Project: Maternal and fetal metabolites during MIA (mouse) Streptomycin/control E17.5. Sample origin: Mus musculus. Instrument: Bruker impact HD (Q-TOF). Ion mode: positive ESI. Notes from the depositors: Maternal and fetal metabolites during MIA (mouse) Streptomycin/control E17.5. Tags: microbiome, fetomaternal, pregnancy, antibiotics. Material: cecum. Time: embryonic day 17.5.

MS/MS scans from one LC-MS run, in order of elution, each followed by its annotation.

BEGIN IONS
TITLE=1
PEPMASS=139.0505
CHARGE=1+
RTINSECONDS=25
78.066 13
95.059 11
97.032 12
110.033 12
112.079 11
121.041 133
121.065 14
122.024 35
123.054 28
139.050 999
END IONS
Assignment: Assigned ions: 122.024 C6H4NO2+, 121.041 C6H5N2O+. Ion C6H7N2O2+, likely [M+H]+ of C6H6N2O2; structure open. Estimated probability 0.92.
Structure candidates for C6H6N2O2 [M+H]+, most likely first: Urocanic acid, O=C(O)C=Cc1cnc[nH]1, p=0.29; 2-aminonicotinic acid, Nc1ncccc1C(=O)O, p=0.05; 6-aminonicotinic acid, Nc1ccc(C(=O)O)cn1, p=0.04; not listed, p=0.62

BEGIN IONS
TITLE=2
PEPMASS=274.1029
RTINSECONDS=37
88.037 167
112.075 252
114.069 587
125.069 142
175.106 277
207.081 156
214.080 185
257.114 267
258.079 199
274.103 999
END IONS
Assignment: No confident match or formula.

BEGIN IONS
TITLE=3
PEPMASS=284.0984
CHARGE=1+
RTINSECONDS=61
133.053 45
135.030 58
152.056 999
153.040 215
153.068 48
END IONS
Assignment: Ion C10H14N5O5+, likely [M+H]+ of C10H13N5O5; structure open. Class: Purine nucleosides. Estimated probability 0.95.
Structure candidates for C10H13N5O5 [M+H]+, most likely first: Guanosine, Nc1nc2c(ncn2C2OC(CO)C(O)C2O)c(=O)[nH]1, p=0.21; not listed, p=0.79

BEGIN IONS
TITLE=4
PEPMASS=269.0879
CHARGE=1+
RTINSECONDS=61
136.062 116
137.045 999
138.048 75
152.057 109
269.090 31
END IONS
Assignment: C10H12N4O5, seen as [M+H]+; assigned to Inosine, O=c1nc[nH]c2c1ncn2C1OC(CO)C(O)C1O. Class: Purine nucleosides. Estimated probability 0.90.
Structure candidates for C10H12N4O5 [M+H]+, most likely first: Inosine, O=c1nc[nH]c2c1ncn2C1OC(CO)C(O)C1O, p=0.90; not listed, p=0.10

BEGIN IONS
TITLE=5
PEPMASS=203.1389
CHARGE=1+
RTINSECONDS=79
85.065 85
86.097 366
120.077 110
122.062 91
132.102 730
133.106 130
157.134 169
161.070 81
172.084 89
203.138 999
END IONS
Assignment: Fragments: 157.134 C8H17N2O+, 132.102 C6H14NO2+, 86.097 C5H12N+, 85.065 C5H9O+. Ion C9H19N2O3+, likely [M+H]+ of C9H18N2O3; structure open. Class: Carboxylic acids and derivatives. Estimated probability 0.95.
Structure candidates for C9H18N2O3 [M+H]+, most likely first: Ala-Leu, CC(C)CC(NC(=O)C(C)N)C(=O)O, p=0.35; Ala-Ile, CCC(C)C(NC(=O)C(C)N)C(=O)O, p=0.16; not listed, p=0.49

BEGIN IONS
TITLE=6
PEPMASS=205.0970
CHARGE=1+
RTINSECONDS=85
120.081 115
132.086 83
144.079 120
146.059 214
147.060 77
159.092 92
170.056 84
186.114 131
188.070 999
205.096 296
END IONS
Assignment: Main product ions: 188.070 C11H10NO2+, 159.092 C10H11N2+, 146.059 C9H8NO+, 120.081 C8H10N+. Ion C11H13N2O2+, likely [M+H]+ of C11H12N2O2; structure open. Estimated probability 0.97.
Structure candidates for C11H12N2O2 [M+H]+, most likely first: 2-(1H-indol-3-ylmethylamino)acetic acid, O=C(O)CNCc1c[nH]c2ccccc12, p=0.43; Tryptophan, NC(Cc1c[nH]c2ccccc12)C(=O)O, p=0.15; not listed, p=0.42

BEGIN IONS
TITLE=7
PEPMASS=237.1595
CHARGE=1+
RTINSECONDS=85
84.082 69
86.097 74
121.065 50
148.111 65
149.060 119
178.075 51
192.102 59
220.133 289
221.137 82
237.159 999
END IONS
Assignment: Assigned ions: 220.133 C13H18NO2+, 149.060 C9H9O2+, 86.097 C5H12N+. Composition C13H21N2O2+; not identified further. Estimated probability 0.98.

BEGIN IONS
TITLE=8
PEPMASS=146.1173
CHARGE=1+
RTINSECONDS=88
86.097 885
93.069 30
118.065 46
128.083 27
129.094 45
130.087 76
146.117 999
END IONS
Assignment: Peaks explained: 130.087 C6H12NO2+, 86.097 C5H12N+. Composition C7H16NO2+; not identified further. Class: Carboxylic acids and derivatives. Estimated probability 1.00.

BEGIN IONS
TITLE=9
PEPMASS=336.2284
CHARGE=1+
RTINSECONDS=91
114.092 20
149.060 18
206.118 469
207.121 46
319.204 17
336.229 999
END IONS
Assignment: Ion C18H30N3O3+, likely [M+H]+ of C18H29N3O3; structure open. Class: Phenols. Estimated probability 0.98.
Structure candidates for C18H29N3O3 [M+H]+, most likely first: CC(=O)NCCCCNCCCNC(=O)CCc1ccc(O)cc1 (in silico), p=0.22; not listed, p=0.78

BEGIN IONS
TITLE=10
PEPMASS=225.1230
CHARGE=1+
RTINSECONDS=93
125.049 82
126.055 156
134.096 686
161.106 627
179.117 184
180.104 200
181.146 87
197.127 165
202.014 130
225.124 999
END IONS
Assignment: Assigned ions: 179.117 C10H15N2O+, 134.096 C9H12N+, 126.055 C6H8NO2+. Composition C11H17N2O3+; not identified further. Class: Carboxylic acids and derivatives. Estimated probability 0.97.

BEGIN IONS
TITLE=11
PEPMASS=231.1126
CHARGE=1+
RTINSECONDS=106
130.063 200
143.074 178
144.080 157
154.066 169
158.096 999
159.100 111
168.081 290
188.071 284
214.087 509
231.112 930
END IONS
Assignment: The precursor loses H3N (ammonia) to 214.087. Level 3: C13H14N2O2 | [M+H]+ | Tetrahydroharman-3-carboxylic acid or isomer | CC1NC(C(=O)O)Cc2c1[nH]c1ccccc21. Belongs to Harmala alkaloids.

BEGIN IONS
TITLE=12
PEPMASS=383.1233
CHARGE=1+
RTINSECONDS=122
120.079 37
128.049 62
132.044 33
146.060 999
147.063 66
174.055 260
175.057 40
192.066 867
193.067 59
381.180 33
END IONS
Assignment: Peaks explained: 192.066 C10H10NO3+, 174.055 C10H8NO2+, 146.060 C9H8NO+. Composition C20H19N2O6+; not identified further. Class: Indoles and derivatives. Estimated probability 0.94.
